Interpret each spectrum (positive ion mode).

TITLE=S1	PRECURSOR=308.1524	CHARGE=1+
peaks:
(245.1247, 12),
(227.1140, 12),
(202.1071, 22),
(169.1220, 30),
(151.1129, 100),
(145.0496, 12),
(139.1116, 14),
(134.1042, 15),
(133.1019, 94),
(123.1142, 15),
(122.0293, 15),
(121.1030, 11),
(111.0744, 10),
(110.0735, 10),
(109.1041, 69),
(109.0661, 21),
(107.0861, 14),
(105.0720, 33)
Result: Likely formula C13H25NO5S ([M+H]+, ion C13H26NO5S+). Class: Carboxylic acids and derivatives. tR 163 s.
Chance of each structure for C13H25NO5S [M+H]+: NC(CSC(CCCCCCCO)CC(=O)O)C(=O)O (in silico): 0.10; something else: 0.90
Peak formulas, by exact mass: 107.0861 C8H11+; 109.0661 C7H9O+ (loss of C6H17NO4S); 133.1019 C10H13+ (loss of C3H13NO5S); 139.1116 C9H15O+ (loss of C4H11NO4S); 145.0496 C6H9O4+ (loss of C7H17NOS); 151.1129 C10H15O+ (loss of C3H11NO4S); 169.1220 C10H17O2+ (loss of C3H9NO3S); 202.1071 C9H16NO4+ (loss of C4H10OS)

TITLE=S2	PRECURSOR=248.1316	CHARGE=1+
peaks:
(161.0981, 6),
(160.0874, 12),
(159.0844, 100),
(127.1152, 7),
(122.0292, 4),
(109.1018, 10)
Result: Ion formula C11H22NO3S+; adduct and structure open. Class: Carboxylic acids and derivatives. tR 190 s.
Peak formulas, by exact mass: 109.1018 C8H13+ (loss of C3H9NO3S); 159.0844 C8H15OS+ (loss of C3H7NO2)

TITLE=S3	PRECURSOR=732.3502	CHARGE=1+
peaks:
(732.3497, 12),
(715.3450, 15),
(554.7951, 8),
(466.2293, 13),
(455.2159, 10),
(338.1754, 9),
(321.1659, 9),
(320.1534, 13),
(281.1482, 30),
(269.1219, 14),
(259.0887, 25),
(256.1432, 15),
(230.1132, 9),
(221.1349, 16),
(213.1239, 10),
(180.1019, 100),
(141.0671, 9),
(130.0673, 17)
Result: Formula only (level 4): C39H44F3N7O4, [M+H]+. tR 211 s.
Peak formulas, by exact mass: 130.0673 C6H9FNO+; 256.1432 C7H19FN5O4+; 715.3450 C39H44F3N7O3+•; 732.3497 precursor

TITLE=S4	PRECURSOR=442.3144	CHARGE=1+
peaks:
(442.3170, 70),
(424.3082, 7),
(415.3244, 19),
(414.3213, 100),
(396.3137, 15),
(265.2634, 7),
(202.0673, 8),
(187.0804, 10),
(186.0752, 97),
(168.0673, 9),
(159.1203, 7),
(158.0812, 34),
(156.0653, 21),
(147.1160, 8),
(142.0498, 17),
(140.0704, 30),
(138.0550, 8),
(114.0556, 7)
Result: Ion formula C24H44NO6+; adduct and structure open. tR 395 s.
Peak formulas, by exact mass: 114.0556 C5H8NO2+; 138.0550 C7H8NO2+; 140.0704 C7H10NO2+; 142.0498 C6H8NO3+; 156.0653 C7H10NO3+; 158.0812 C7H12NO3+; 168.0673 C8H10NO3+; 396.3137 C23H42NO4+ (loss of CH2O2); 414.3213 C23H44NO5+ (loss of CO); 424.3082 C24H42NO5+ (loss of H2O); 442.3170 precursor

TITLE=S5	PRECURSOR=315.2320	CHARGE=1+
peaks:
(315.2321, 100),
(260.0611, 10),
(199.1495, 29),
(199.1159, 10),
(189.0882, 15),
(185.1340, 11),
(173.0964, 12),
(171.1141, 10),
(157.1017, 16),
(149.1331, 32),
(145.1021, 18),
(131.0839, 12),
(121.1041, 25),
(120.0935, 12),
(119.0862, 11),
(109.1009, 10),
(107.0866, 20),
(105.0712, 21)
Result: Ion formula C21H31O2+; adduct and structure open. tR 437 s.
Chance of each structure for C21H30O2 [M+H]+: 16-Dehydropregnenolone, CC(=O)C1=CCC2C3CC=C4CC(O)CCC4(C)C3CCC12C: 0.10; something else: 0.90
Peak formulas, by exact mass: 105.0712 C8H9+; 107.0866 C8H11+; 109.1009 C8H13+; 119.0862 C9H11+ (loss of C12H20O2); 120.0935 C9H12+•; 145.1021 C11H13+ (loss of C10H18O2); 149.1331 C11H17+ (loss of C10H14O2); 157.1017 C12H13+ (loss of C9H18O2); 173.0964 C12H13O+ (loss of C9H18O); 185.1340 C14H17+ (loss of C7H14O2); 199.1495 C15H19+ (loss of C6H12O2); 315.2321 precursor

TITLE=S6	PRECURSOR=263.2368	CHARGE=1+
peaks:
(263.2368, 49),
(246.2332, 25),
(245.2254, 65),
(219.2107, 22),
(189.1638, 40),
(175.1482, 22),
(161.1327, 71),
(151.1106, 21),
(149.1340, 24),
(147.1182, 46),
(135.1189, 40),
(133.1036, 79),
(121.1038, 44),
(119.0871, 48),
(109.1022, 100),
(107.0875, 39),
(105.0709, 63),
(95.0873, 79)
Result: Ion formula C18H31O+; adduct and structure open. Class: Fatty Acyls. tR 444 s.
Peak formulas, by exact mass: 105.0709 C8H9+ (loss of C10H22O); 109.1022 C8H13+ (loss of C10H18O); 119.0871 C9H11+ (loss of C9H20O); 147.1182 C11H15+ (loss of C7H16O); 149.1340 C11H17+ (loss of C7H14O); 161.1327 C12H17+ (loss of C6H14O); 175.1482 C13H19+ (loss of C5H12O); 189.1638 C14H21+ (loss of C4H10O); 219.2107 C16H27+ (loss of C2H4O); 263.2368 precursor

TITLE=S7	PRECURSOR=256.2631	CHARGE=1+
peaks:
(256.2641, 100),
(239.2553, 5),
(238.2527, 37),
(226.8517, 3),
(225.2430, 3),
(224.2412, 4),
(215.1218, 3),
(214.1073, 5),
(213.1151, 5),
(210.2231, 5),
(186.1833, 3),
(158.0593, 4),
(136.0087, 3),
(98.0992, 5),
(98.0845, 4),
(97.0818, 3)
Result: Ion formula C16H34NO+; adduct and structure open. tR 479 s.
Peak formulas, by exact mass: 210.2231 C14H28N+ (loss of C2H6O); 238.2527 C16H32N+ (loss of H2O); 256.2641 precursor

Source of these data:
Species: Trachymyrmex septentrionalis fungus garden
Instrument: maXis
Study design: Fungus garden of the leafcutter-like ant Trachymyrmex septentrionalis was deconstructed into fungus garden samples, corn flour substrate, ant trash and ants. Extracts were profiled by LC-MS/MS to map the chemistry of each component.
Sample metadata: method: C18 reversed phase, ESI positive, maXis Q-TOF; extract: dichloromethane:methanol 2:1; material: fungus garden
Project: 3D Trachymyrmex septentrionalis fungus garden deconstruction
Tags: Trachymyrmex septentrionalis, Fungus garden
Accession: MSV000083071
